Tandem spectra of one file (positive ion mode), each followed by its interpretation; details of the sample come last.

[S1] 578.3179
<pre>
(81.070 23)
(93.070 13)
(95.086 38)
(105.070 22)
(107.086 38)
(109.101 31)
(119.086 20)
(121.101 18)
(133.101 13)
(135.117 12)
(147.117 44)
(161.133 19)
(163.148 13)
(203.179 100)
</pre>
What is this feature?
C27H48NO12+; most likely C27H44O12 as [M+NH4]+. No structure assigned. Confidence 0.94. It comes off at 318 s.
Fragment ions: 81.070 C6H9+; 93.070 C7H9+; 95.086 C7H11+; 105.070 C8H9+; 107.086 C8H11+; 109.101 C8H13+; 119.086 C9H11+; 121.101 C9H13+; 133.101 C10H13+; 135.117 C10H15+; 147.117 C11H15+; 161.133 C12H17+; 163.148 C12H19+; 203.179 C15H23+

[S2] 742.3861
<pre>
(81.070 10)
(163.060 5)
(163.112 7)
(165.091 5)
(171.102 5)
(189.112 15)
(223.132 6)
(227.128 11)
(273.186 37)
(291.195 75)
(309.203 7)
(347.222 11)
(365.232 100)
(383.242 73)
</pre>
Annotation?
C33H60NO17+; most likely C33H56O17 as [M+NH4]+. No structure assigned. Confidence 0.91. It comes off at 312 s.
Fragment ions: 81.070 C6H9+; 163.060 C6H11O5+; 163.112 C11H15O+; 165.091 C10H13O2+; 171.102 C9H15O3+; 189.112 C9H17O4+; 223.132 C13H19O3+; 227.128 C12H19O4+; 273.186 C18H25O2+; 291.195 C18H27O3+; 347.222 C21H31O4+; 365.232 C21H33O5+; 383.242 C21H35O6+

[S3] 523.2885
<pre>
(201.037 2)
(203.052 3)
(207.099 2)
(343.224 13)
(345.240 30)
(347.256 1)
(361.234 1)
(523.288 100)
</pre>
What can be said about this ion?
C26H44NaO9+; most likely C26H44O9 as [M+Na]+. No structure assigned. Confidence 0.98. It comes off at 314 s.
Fragment ions: 201.037 C6H10NaO6+; 203.052 C6H12NaO6+; 207.099 C10H16NaO3+; 343.224 C20H32NaO3+; 345.240 C20H34NaO3+; 523.288 precursor

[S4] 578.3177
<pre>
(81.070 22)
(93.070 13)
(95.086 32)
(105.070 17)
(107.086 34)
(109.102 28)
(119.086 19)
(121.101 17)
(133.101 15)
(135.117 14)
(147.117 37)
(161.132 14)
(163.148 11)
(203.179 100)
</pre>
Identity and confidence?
C27H48NO12+; most likely C27H44O12 as [M+NH4]+. No structure assigned. Confidence 0.94. It comes off at 317 s.
Fragment ions: 81.070 C6H9+; 93.070 C7H9+; 95.086 C7H11+; 105.070 C8H9+; 107.086 C8H11+; 109.102 C8H13+; 119.086 C9H11+; 121.101 C9H13+; 133.101 C10H13+; 135.117 C10H15+; 147.117 C11H15+; 161.132 C12H17+; 163.148 C12H19+; 203.179 C15H23+

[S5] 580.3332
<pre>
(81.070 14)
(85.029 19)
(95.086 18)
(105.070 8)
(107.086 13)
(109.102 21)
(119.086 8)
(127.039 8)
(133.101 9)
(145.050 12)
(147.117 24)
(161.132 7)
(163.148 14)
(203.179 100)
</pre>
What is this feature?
C27H50NO12+; most likely C27H46O12 as [M+NH4]+. No structure assigned. Confidence 0.99. It comes off at 310 s.
Fragment ions: 81.070 C6H9+; 85.029 C4H5O2+; 95.086 C7H11+; 105.070 C8H9+; 107.086 C8H11+; 109.102 C8H13+; 119.086 C9H11+; 127.039 C6H7O3+; 133.101 C10H13+; 145.050 C6H9O4+; 147.117 C11H15+; 161.132 C12H17+; 163.148 C12H19+; 203.179 C15H23+

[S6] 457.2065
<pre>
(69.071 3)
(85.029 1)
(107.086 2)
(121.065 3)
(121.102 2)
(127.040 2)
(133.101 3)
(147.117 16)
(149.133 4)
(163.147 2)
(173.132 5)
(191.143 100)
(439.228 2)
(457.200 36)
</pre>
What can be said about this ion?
The ion is C22H33O10+. Confidence 0.94. It comes off at 314 s.
Fragment ions: 147.117 C11H15+; 173.132 C13H17+; 191.143 C13H19O+

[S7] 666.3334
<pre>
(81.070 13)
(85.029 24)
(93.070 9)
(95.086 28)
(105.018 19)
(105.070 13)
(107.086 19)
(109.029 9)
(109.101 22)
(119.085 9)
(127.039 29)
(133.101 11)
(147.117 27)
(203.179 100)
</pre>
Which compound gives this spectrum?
C30H52NO15+; most likely C30H48O15 as [M+NH4]+. No structure assigned. Confidence 0.96. It comes off at 317 s.
Fragment ions: 81.070 C6H9+; 85.029 C4H5O2+; 93.070 C7H9+; 95.086 C7H11+; 105.018 C3H5O4+; 105.070 C8H9+; 107.086 C8H11+; 109.029 C6H5O2+; 109.101 C8H13+; 119.085 C9H11+; 127.039 C6H7O3+; 133.101 C10H13+; 147.117 C11H15+; 203.179 C15H23+

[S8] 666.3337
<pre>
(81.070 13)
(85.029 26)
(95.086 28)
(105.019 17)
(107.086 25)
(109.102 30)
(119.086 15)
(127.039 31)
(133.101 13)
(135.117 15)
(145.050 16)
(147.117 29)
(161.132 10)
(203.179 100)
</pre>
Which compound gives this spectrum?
C30H52NO15+; most likely C30H48O15 as [M+NH4]+. No structure assigned. Confidence 0.99. It comes off at 314 s.
Fragment ions: 81.070 C6H9+; 85.029 C4H5O2+; 95.086 C7H11+; 105.019 C3H5O4+; 107.086 C8H11+; 109.102 C8H13+; 119.086 C9H11+; 127.039 C6H7O3+; 133.101 C10H13+; 135.117 C10H15+; 145.050 C6H9O4+; 147.117 C11H15+; 161.132 C12H17+; 203.179 C15H23+

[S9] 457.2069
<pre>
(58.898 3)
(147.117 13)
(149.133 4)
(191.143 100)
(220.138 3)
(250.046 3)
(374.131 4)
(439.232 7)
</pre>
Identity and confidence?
The ion is C22H33O10+. Confidence 0.95. It comes off at 315 s.
Fragment ions: 147.117 C11H15+; 149.133 C11H17+; 191.143 C13H19O+

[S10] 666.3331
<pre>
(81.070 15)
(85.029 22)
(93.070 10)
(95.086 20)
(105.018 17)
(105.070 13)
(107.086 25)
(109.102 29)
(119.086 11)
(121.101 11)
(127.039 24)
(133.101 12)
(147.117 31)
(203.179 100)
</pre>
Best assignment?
C30H52NO15+; most likely C30H48O15 as [M+NH4]+. No structure assigned. Confidence 0.99. It comes off at 316 s.
Fragment ions: 81.070 C6H9+; 85.029 C4H5O2+; 93.070 C7H9+; 95.086 C7H11+; 105.018 C3H5O4+; 105.070 C8H9+; 107.086 C8H11+; 109.102 C8H13+; 119.086 C9H11+; 121.101 C9H13+; 127.039 C6H7O3+; 133.101 C10H13+; 147.117 C11H15+; 203.179 C15H23+

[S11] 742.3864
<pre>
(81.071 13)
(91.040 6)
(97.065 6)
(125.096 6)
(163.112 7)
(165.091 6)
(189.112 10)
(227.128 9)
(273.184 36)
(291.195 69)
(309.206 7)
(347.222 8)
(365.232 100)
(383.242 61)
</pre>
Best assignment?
C33H60NO17+; most likely C33H56O17 as [M+NH4]+. No structure assigned. Confidence 0.92. It comes off at 311 s.
Fragment ions: 81.071 C6H9+; 91.040 C3H7O3+; 97.065 C6H9O+; 125.096 C8H13O+; 163.112 C11H15O+; 165.091 C10H13O2+; 189.112 C9H17O4+; 227.128 C12H19O4+; 273.184 C18H25O2+; 291.195 C18H27O3+; 309.206 C18H29O4+; 347.222 C21H31O4+; 365.232 C21H33O5+; 383.242 C21H35O6+

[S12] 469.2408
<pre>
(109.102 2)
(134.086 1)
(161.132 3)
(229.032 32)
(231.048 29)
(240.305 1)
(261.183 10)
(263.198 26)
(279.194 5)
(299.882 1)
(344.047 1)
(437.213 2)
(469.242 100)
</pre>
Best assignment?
C22H38NaO9+; most likely C22H38O9 as [M+Na]+. No structure assigned. Confidence 0.94. It comes off at 315 s.
Fragment ions: 109.102 C8H13+; 161.132 C12H17+; 229.032 C7H10NaO7+; 231.048 C7H12NaO7+; 261.183 C15H26NaO2+; 263.198 C15H28NaO2+; 279.194 C15H28NaO3+; 437.213 C21H34NaO8+ (CH4O lost); 469.242 precursor

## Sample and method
Organism or sample type: Symphytum officinale
Mass spectrometer: Orbitrap Fusion
Setting: botanical garden, adult live plants
Material: flower
Title: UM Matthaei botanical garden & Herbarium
Keywords: Plant peptides
